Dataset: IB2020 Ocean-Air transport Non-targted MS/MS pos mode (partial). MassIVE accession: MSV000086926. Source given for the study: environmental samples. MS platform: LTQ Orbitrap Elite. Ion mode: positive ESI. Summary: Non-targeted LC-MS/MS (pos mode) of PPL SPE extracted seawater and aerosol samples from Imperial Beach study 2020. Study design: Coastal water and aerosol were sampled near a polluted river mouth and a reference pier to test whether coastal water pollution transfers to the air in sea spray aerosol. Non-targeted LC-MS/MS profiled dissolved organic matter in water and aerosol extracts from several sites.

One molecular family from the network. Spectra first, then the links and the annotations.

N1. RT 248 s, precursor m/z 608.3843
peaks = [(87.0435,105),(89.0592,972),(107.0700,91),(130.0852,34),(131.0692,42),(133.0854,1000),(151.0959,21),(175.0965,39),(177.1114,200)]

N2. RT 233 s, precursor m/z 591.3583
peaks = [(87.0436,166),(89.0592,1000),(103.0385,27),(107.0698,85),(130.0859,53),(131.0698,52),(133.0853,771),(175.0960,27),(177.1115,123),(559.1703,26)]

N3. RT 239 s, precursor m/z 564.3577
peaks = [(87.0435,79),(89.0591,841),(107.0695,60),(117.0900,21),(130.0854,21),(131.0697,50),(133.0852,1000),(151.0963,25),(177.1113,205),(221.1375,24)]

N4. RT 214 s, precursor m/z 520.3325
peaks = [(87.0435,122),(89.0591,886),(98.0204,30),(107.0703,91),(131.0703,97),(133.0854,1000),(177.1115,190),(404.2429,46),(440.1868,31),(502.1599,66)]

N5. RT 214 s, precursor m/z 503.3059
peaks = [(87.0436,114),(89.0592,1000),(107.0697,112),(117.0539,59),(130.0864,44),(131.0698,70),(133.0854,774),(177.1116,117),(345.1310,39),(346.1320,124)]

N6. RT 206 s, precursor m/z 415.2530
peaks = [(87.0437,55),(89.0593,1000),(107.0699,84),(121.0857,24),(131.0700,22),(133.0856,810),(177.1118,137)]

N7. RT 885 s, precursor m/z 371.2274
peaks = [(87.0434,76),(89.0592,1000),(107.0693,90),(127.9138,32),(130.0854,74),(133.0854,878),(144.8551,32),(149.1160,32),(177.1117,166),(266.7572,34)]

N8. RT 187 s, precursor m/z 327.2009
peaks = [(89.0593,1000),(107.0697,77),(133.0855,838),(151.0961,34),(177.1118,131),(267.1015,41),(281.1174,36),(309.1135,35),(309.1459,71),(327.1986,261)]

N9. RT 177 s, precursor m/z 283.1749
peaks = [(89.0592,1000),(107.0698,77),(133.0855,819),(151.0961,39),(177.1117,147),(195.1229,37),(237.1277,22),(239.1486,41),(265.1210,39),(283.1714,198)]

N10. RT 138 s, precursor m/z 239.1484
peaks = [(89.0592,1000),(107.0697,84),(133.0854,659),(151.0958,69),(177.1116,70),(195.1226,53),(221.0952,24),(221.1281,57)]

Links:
N1 - N6: 193.1313 (+C8H19NO4)
N1 - N3: 44.0267 (+C2H4O)
N1 - N2: 17.0260 (+H3N)
N1 - N7: 237.1570 (+C10H23NO5)
N1 - N5: 105.0785 (+C4H11NO2)
N6 - N10: 176.1046 (+C8H16O4)
N6 - N9: 132.0781 (+C6H12O3)
N4 - N6: 105.0795 (+C4H11NO2)
N6 - N8: 88.0521 (+C4H8O2)

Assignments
N1: C26H54O14, seen as [M+NH4]+; assigned to HO-PEG13-OH, OCCOCCOCCOCCOCCOCCOCCOCCOCCOCCOCCOCCOCCO. Likely class: Organooxygen compounds.
N6: [M+H]+ of C18H38O10: Nonaethylene glycol, OCCOCCOCCOCCOCCOCCOCCOCCOCCO, or an isomer much like it. Likely class: Organooxygen compounds.
N3: C24H50O13, [M+NH4]+: dodecaethylene glycol or an isomer (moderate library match). OCCOCCOCCOCCOCCOCCOCCOCCOCCOCCOCCOCCO. (Organic oxygen compounds > Organooxygen compounds)
N2: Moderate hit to HO-PEG13-OH, OCCOCCOCCOCCOCCOCCOCCOCCOCCOCCOCCOCCOCCO; C26H54O14 as [M+H]+. The formula is firmer than the structure.
N7: [M+H]+ of C16H34O9: Octaethylene glycol, OCCOCCOCCOCCOCCOCCOCCOCCO, or an isomer much like it. Likely class: Organooxygen compounds.
N5: Tentative: undecaethylene glycol (C22H46O12, [M+H]+), OCCOCCOCCOCCOCCOCCOCCOCCOCCOCCOCCO, or a close isomer. Class: Organooxygen compounds.
N10: Ion formula C10H23O6+; adduct and structure open. Likely class: Organooxygen compounds. Possibly formed in the source.
N9: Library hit: Hexaethylene glycol; C12H26O7; [M+H]+; OCCOCCOCCOCCOCCOCCO.
N4: C22H46O12, seen as [M+NH4]+; assigned to undecaethylene glycol, OCCOCCOCCOCCOCCOCCOCCOCCOCCOCCOCCO. Likely class: Organooxygen compounds.
N8: [M+H]+ of C14H30O8: heptaethylene glycol, OCCOCCOCCOCCOCCOCCOCCO, or an isomer much like it. Likely class: Organooxygen compounds.
